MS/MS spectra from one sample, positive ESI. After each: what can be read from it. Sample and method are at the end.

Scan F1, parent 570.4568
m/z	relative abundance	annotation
570.4572	100	precursor
554.4412	11
553.4313	62	C29H61O9+ (loss of NH3)
371.2286	5
271.2569	5
183.2104	6	C13H27+
177.1109	14	C8H17O4+
133.0855	29	C6H13O3+
89.0589	20	C4H9O2+
85.0995	8
What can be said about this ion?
C29H64NO9+; most likely C29H60O9 as [M+NH4]+. No structure assigned. Likely class: Organooxygen compounds. Confidence 0.93. Retention 6.9 min.
Ranked candidates for C29H60O9 [M+NH4]+: 0.33 CCCCCCCCCCCCCOCCOCCOCCOCCOCCOCCOCCOCCO; 0.07 CC(C)CCCCCCCCCCOCCOCCOCCOCCOCCOCCOCCOCCO; 0.60 something else

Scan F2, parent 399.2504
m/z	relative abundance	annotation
399.2495	75
300.1678	9
299.1619	100	C12H28O6P+
243.0969	2	C8H20O6P+
225.0880	3	C8H18O5P+
200.0765	4
199.0725	61	C6H16O5P+
102.1009	2
101.0951	25	C6H13O+
83.0840	2	C6H11+
Best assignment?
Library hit: Tri(butoxyethyl)phosphate; C18H39O7P; [M+H]+; C(CC)COCCOP(=O)(OCCOCCCC)OCCOCCCC. Retention 6.1 min.

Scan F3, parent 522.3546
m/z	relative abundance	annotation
522.3540	93	precursor
504.3407	7	C26H51NO6P+ (loss of H2O)
463.2732	10
443.2652	5
403.2434	5
339.2883	8	C21H39O3+
203.1790	10	C15H23+
184.0735	100
124.9996	10	C2H6O4P+
104.1061	23	C5H14NO+
Best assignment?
Lipid: LPC 18:1 (C26H52NO7P, [M+H]+). Double-bond position and branching are not determined. Retention 6.0 min.

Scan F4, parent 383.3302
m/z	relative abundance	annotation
383.3313	60	precursor
257.1886	7	C18H25O+
249.2570	10	C18H33+
161.0964	9	C11H13O+
135.0807	7	C9H11O+
122.0669	11
121.0639	100	C8H9O+
111.1154	8	C8H15+
97.1007	6	C7H13+
83.0857	8	C6H11+
Which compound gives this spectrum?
Composition C27H43O+; not identified further. Confidence 0.93. Retention 9.0 min.

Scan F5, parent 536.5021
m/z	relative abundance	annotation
536.4982	53
518.4916	33	C34H64NO2+ (loss of H2O)
506.4938	18	C33H64NO2+ (loss of CH2O)
299.3048	25
283.2798	16
282.2792	100	C18H36NO+
265.2644	19
264.2682	79	C18H34N+
100.0746	16	C5H10NO+
98.9838	21
What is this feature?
Cer 18:1;O2/16:1, C34H65NO3, [M+H]+; ceramide by its class-specific fragments. Retention 9.5 min.

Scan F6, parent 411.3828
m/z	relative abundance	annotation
393.3719	7	C26H49O2+ (loss of H2O)
377.3365	9
376.3340	17
354.3391	6
167.0986	10
166.1000	15
151.0725	18
127.1121	17	C8H15O+
109.1001	100	C8H13+
97.0974	8
Identity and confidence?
Composition C26H51O3+; not identified further. Confidence 0.93. Retention 8.3 min.

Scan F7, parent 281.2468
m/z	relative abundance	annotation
281.2454	18	precursor
254.2560	12
253.2503	31	C17H33O+ (loss of CO)
141.1271	100	C9H17O+
123.1174	38	C9H15+
109.1014	13	C8H13+
107.0850	13	C8H11+
97.0992	26
83.0835	14
81.0689	13	C6H9+
What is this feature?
Composition C18H33O2+; not identified further. Confidence 1.00. Retention 6.6 min.

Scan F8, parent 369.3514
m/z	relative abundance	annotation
369.3502	100	precursor
259.2395	8	C19H31+
201.1595	7
161.1316	13	C12H17+
149.1315	8	C11H17+
147.1165	18	C11H15+
135.1170	12	C10H15+
121.0995	6	C9H13+
109.0995	7	C8H13+
81.0686	8	C6H9+
What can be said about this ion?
Composition C27H45+; not identified further. Confidence 1.00. Retention 9.6 min.

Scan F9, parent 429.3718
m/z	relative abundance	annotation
429.3720	100	precursor
427.2968	3
219.1367	5	C14H19O2+
205.1210	5	C13H17O2+
191.1045	3	C12H15O2+
177.0904	4	C11H13O2+
166.0934	4
165.0904	38	C10H13O2+
163.1132	7
137.0985	2
What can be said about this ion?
Composition C29H49O2+; not identified further. Confidence 0.99. Retention 9.1 min.

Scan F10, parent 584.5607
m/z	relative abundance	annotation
584.5610	100	precursor
567.5490	21
566.5501	36	C36H72NO3+ (loss of H2O)
549.5449	4
548.5418	7
299.3136	5
298.3110	18	C19H40NO+
286.2722	4	C17H36NO2+
280.3011	11
268.2636	5	C17H34NO+
Best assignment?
C36H74NO4+; most likely C36H73NO4 as [M+H]+. No structure assigned. Confidence 0.97. Retention 9.8 min.

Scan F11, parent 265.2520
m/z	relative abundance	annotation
265.2520	100	precursor
247.2401	36	C18H31+ (loss of H2O)
135.1124	8
123.1155	10	C9H15+
121.0999	15	C9H13+
109.0972	13
97.1008	9	C7H13+
95.0841	16	C7H11+
85.0656	9	C5H9O+
81.0684	16	C6H9+
Identity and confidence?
Composition C18H33O+; not identified further. Confidence 1.00. Retention 6.4 min.

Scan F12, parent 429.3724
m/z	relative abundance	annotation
429.3729	100	precursor
427.3958	12
427.3021	45
289.2253	9
191.1079	7
177.0928	9
176.0862	9
175.1151	8
165.0905	96	C10H13O2+
135.0786	8	C9H11O+
Best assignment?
Composition C29H49O2+; not identified further. Confidence 0.98. Retention 9.7 min.

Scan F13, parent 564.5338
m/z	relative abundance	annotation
562.3918	14
562.3213	38
561.3973	17
561.3272	100
546.5215	39	C36H68NO2+ (loss of H2O)
516.3315	14
499.3718	25
282.2802	36
264.2644	56
252.2659	13	C17H34N+
Which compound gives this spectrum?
Head-group and chain ions give ceramide: Cer 18:1;O2/18:1, C36H69NO3, [M+H]+. Double-bond positions are not determined. Retention 9.9 min.

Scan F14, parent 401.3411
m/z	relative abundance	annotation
401.3407	100	precursor
383.3260	8	C27H43O+ (loss of H2O)
365.3248	6
299.2332	15	C21H31O+
177.1260	5	C12H17O+
149.0970	6
123.0734	6
109.0641	27	C7H9O+
97.1028	5
97.0636	17	C6H9O+
What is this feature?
Composition C27H45O2+; not identified further. Confidence 0.99. Retention 7.3 min.
Ranked candidates for C27H44O2 [M+H]+: 0.25 alfacalcidol, C=C1C(=CC=C2CCCC3(C)C2CCC3C(C)CCCC(C)C)CC(O)CC1O; 0.05 7-alpha-hydroxy-4-cholesten-3-one, CC(C)CCCC(C)C1CCC2C3C(O)CC4=CC(=O)CCC4(C)C3CCC12C; 0.05 CC(C)CCC(O)C(C)C1CCC2C3CCC4=CC(=O)CCC4(C)C3CCC12C; 0.65 something else

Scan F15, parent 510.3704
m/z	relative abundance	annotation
510.3709	3	precursor
370.3548	11
369.3513	44	C27H45+
175.1490	2
161.1319	5	C12H17+
149.1326	3	C11H17+
147.1162	6	C11H15+
143.0299	2
142.0252	100	C2H9NO4P+
135.1163	2	C10H15+
What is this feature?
[M+H]+ of C29H52NO4P; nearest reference CC(C)CCCC(C)C1CCC2C3CC=C4CC(OP(=O)(O)OCCN)CCC4(C)C3CCC12C, or a close isomer. Retention 7.0 min.

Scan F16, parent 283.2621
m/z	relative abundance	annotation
283.2610	33	precursor
265.2515	93	C18H33O+ (loss of H2O)
247.2407	100	C18H31+ (loss of 2 H2O)
167.1413	32	C11H19O+
163.1471	47
153.1243	37
149.1322	29	C11H17+
121.1004	33	C9H13+
97.1002	57	C7H13+
83.0844	36	C6H11+
Annotation?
Composition C18H35O2+; not identified further. Confidence 1.00. Retention 7.7 min.

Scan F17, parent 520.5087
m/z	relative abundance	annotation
520.5064	61	precursor
517.3357	10
502.4988	15	C34H64NO+ (loss of H2O)
282.2847	17
265.2674	15
264.2682	100	C18H34N+
252.2688	15	C17H34N+
169.1043	9
87.0581	9
84.0435	12	C4H6NO+
Which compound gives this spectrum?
Composition C34H66NO2+; not identified further. Confidence 0.99. Retention 9.9 min.

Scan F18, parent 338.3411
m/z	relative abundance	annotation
338.3416	100	precursor
322.3168	8
321.3145	14	C22H41O+ (loss of NH3)
303.3022	6	C22H39+ (loss of H2O + NH3)
149.1331	4
135.1162	3	C10H15+
121.0992	5
114.0910	4	C6H12NO+
97.0996	6	C7H13+
83.0855	6	C6H11+
Annotation?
C22H44NO+; most likely C22H43NO as [M+H]+. No structure assigned. Confidence 0.94. Retention 8.3 min.

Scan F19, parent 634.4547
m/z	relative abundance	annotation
634.4544	100	precursor
618.4267	12
617.4240	20	C33H61O10+ (loss of NH3)
291.2323	24	C19H31O2+
247.2057	12	C17H27O+
177.1100	8	C8H17O4+
165.0903	8	C10H13O2+
133.0853	22	C6H13O3+
89.0583	23	C4H9O2+
85.1011	8	C6H13+
Which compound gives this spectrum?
Nonoxynol-9, CCCCCCCCCc1ccc(OCCOCCOCCOCCOCCOCCOCCOCCOCCO)cc1 or a close isomer (C33H60O10, [M+NH4]+). Confidence 0.93. Retention 6.4 min.
Ranked candidates for C33H60O10 [M+NH4]+: 0.43 Nonoxynol-9, CCCCCCCCCc1ccc(OCCOCCOCCOCCOCCOCCOCCOCCOCCO)cc1; 0.08 CCCCCCC(C)(C)c1ccc(OCCOCCOCCOCCOCCOCCOCCOCCOCCO)cc1; 0.04 CCC(C)CC(C)(CC)c1ccc(OCCOCCOCCOCCOCCOCCOCCOCCOCCO)cc1; 0.45 something else

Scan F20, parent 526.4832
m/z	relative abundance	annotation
509.4730	33
508.4735	73	C32H62NO3+ (loss of H2O)
490.4648	28
283.2834	9
282.2805	11
265.2737	23
264.2672	100	C18H34N+
253.2715	9
252.2666	28	C17H34N+
237.2397	10
Annotation?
Composition C32H64NO4+; not identified further. Confidence 0.98. Retention 9.0 min.

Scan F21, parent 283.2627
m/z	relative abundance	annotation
265.2513	100	C18H33O+ (loss of H2O)
247.2421	70	C18H31+ (loss of 2 H2O)
185.1538	28	C11H21O2+ (loss of C7H14)
167.1428	28	C11H19O+
163.1475	26
149.1329	34	C11H17+
135.1160	33	C10H15+
125.0952	31	C8H13O+
95.0842	30	C7H11+
85.1008	31	C6H13+
What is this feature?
Composition C18H35O2+; not identified further. Confidence 1.00. Retention 6.5 min.

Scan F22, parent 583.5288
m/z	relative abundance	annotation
529.4986	12	C36H65O2+ (loss of 3 H2O)
300.2649	11
299.2553	29	C18H35O3+
284.2645	16
283.2620	100	C18H35O2+
266.2545	17
265.2508	74	C18H33O+
247.2419	15	C18H31+
167.1426	7	C11H19O+
97.1015	6	C7H13+
What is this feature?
C36H71O5+; most likely C36H70O5 as [M+H]+. No structure assigned. Confidence 0.94. Retention 9.5 min.
Ranked candidates for C36H70O5 [M+H]+: 0.13 12-(12-hydroxyoctadecanoyloxy)octadecanoic acid, CCCCCCC(O)CCCCCCCCCCC(=O)OC(CCCCCC)CCCCCCCCCCC(=O)O; 0.06 12-(7-hydroxyoctadecanoyloxy)octadecanoic acid, CCCCCCCCCCCC(O)CCCCCC(=O)OC(CCCCCC)CCCCCCCCCCC(=O)O; 0.81 something else

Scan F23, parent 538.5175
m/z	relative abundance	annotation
521.5150	14
520.5123	45
520.3626	5
282.2788	32	C18H36NO+
281.2970	4
268.2945	5
265.2723	21
264.2692	100	C18H34N+
252.2674	11	C17H34N+
215.1442	4
What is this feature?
Fragments are those of a ceramide. Mass fits Cer 18:1;O2/16:0, C34H67NO3, as [M+H]+. Double-bond positions are not determined. Retention 9.8 min.

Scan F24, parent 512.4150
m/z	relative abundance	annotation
512.4146	100	precursor
497.3958	11
496.3899	52
495.3896	100	C26H55O8+ (loss of NH3)
327.1862	13
188.1027	10
177.1119	27	C8H17O4+
133.0868	34
103.0367	9
89.0584	23	C4H9O2+
What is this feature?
Composition C26H58NO8+; not identified further. Confidence 0.99. Retention 6.6 min.

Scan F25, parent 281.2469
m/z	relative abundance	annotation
281.2463	40	precursor
263.2336	88	C18H31O+ (loss of H2O)
245.2240	55	C18H29+ (loss of 2 H2O)
125.1301	37
123.1166	42	C9H15+
119.0850	44	C9H11+
111.1151	54	C8H15+
97.1007	100	C7H13+
95.0822	40
83.0854	70	C6H11+
What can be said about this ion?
Composition C18H33O2+; not identified further. Confidence 1.00. Retention 7.3 min.

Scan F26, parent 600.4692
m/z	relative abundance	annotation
600.4672	100	precursor
584.4482	24
583.4423	58	C30H63O10+ (loss of NH3)
415.2499	8	C18H39O10+
301.2681	7
177.1128	15	C11H15NO+•
169.1913	9
133.0856	31	C6H13O3+
103.0381	7	C4H7O3+
89.0596	15	C4H9O2+
What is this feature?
Composition C30H66NO10+; not identified further. Likely class: Organooxygen compounds. Confidence 0.99. Retention 6.5 min.

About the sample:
Species: Homo sapiens
Instrument: maXis
Study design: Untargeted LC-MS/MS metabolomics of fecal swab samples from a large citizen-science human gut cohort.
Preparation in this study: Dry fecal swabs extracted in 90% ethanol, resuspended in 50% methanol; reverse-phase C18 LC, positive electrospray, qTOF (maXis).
Clinical group: unhealthy (not otherwise specified)
Extract: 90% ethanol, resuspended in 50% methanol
Material: feces
Project: AmericanGut3K dataset
MassIVE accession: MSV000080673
